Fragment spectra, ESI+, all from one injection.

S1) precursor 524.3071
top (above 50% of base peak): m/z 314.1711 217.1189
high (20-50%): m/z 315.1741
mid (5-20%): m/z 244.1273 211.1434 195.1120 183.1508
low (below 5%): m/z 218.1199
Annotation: C25H42N5O7+; most likely C25H41N5O7 as [M+H]+. No structure assigned. Class: Polypeptides. Confidence 0.97. RT 154 s.
Peaks:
195.1120 C10H15N2O2+
211.1434 C11H19N2O2+
217.1189 C9H17N2O4+
314.1711 C14H24N3O5+
Possible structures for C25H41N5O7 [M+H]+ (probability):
CCC(C)C(NC(=O)C1CCCN1)C(=O)N1CCCC1C(=O)N1CCCC1C(=O)NC(C(=O)O)C(C)O (in silico), p=0.16
CC(C)CC(NC(=O)C1CCCN1)C(=O)N1CCCC1C(=O)N1CCCC1C(=O)NC(C(=O)O)C(C)O (in silico), p=0.08
something else, p=0.76

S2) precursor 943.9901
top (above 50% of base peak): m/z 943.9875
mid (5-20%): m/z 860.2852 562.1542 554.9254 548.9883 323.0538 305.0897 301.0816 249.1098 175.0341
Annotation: Unknown. RT 154 s.

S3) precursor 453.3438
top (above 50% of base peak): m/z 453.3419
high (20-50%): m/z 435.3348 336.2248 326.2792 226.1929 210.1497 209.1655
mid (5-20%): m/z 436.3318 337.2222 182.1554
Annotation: The ion is C24H45N4O4+. Class: Lactams. Confidence 0.99. RT 195 s.
Peaks:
209.1655 C12H21N2O+
210.1497 C12H20NO2+
326.2792 C18H36N3O2+
337.2222 C17H29N4O3+
453.3419 precursor

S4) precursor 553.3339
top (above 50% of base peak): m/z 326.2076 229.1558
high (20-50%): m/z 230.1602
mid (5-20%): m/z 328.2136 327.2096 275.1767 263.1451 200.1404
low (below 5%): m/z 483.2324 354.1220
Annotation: C26H45N6O7+; most likely C26H44N6O7 as [M+H]+. No structure assigned. Class: Polypeptides. Confidence 0.94. RT 201 s.
Peaks:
263.1451 C8H19N6O4+
326.2076 C16H28N3O4+
Possible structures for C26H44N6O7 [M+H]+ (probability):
CCC(C)C(NC(=O)C(N)CC(N)=O)C(=O)N1CCCC1C(=O)N1CCCC1C(=O)NC(CC(C)C)C(=O)O, p=0.30
CCC(C)C(NC(=O)C1CCCN1C(=O)C1CCCN1C(=O)C(NC(=O)C(N)CC(N)=O)C(C)CC)C(=O)O (in silico), p=0.08
something else, p=0.62

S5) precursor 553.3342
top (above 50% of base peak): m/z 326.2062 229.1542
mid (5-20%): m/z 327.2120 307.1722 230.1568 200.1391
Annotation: C26H45N6O7+; most likely C26H44N6O7 as [M+H]+. No structure assigned. Class: Polypeptides. Confidence 0.94. RT 202 s.
Peaks:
200.1391 C9H18N3O2+
229.1542 C11H21N2O3+
307.1722 C10H23N6O5+
326.2062 C16H28N3O4+
Possible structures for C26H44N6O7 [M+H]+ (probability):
CCC(C)C(NC(=O)C(N)CC(N)=O)C(=O)N1CCCC1C(=O)N1CCCC1C(=O)NC(CC(C)C)C(=O)O, p=0.30
CCC(C)C(NC(=O)C1CCCN1C(=O)C1CCCN1C(=O)C(NC(=O)C(N)CC(N)=O)C(C)CC)C(=O)O (in silico), p=0.08
something else, p=0.62

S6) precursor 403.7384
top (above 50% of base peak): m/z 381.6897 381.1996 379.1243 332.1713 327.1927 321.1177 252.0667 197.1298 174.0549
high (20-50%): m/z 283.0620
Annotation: No confident match or formula. RT 219 s.

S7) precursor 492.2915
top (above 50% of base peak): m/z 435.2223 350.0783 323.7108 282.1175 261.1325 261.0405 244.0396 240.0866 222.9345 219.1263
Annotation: No annotation. RT 231 s.

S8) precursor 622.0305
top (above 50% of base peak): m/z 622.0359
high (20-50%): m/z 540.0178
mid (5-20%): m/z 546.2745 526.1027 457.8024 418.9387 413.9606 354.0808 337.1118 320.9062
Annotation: Unassigned. RT 240 s.

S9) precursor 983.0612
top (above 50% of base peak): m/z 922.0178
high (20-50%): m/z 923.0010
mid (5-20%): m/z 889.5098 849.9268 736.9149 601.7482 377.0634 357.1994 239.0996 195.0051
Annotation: Unknown. RT 240 s.

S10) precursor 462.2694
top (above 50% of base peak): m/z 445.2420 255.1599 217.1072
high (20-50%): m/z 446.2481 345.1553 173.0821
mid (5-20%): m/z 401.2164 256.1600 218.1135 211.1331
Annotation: C22H40NO9+; most likely C22H36O9 as [M+NH4]+. No structure assigned. Class: Carboxylic acids and derivatives. Confidence 0.94. RT 349 s.
Peaks:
211.1331 C12H19O3+
217.1072 C10H17O5+
255.1599 C14H23O4+
345.1553 C16H25O8+
401.2164 C20H33O8+ (C2H7NO lost)
445.2420 C22H37O9+ (NH3 lost)

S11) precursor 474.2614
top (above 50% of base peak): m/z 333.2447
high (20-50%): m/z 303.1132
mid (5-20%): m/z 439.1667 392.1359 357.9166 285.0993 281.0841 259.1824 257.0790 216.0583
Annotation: [M+H]+ of LPE 18:4, C23H40NO7P (rule-based lipid annotation). The chain is known only by its carbons and double bonds. RT 352 s.
Peaks:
257.0790 C8H18O7P+

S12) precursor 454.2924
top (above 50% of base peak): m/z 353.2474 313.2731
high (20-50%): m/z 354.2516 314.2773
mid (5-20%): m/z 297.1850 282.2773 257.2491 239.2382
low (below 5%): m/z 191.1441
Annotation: LPE 16:0, C21H44NO7P, [M+H]+; lysophosphatidylethanolamine by its class-specific fragments. RT 381 s.
Peaks:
313.2731 C19H37O3+

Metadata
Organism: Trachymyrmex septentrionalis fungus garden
MS platform: maXis
Sample metadata: extract: dichloromethane/methanol; method: C18 reversed phase, ESI, maXis Q-TOF; material: fungus garden
Data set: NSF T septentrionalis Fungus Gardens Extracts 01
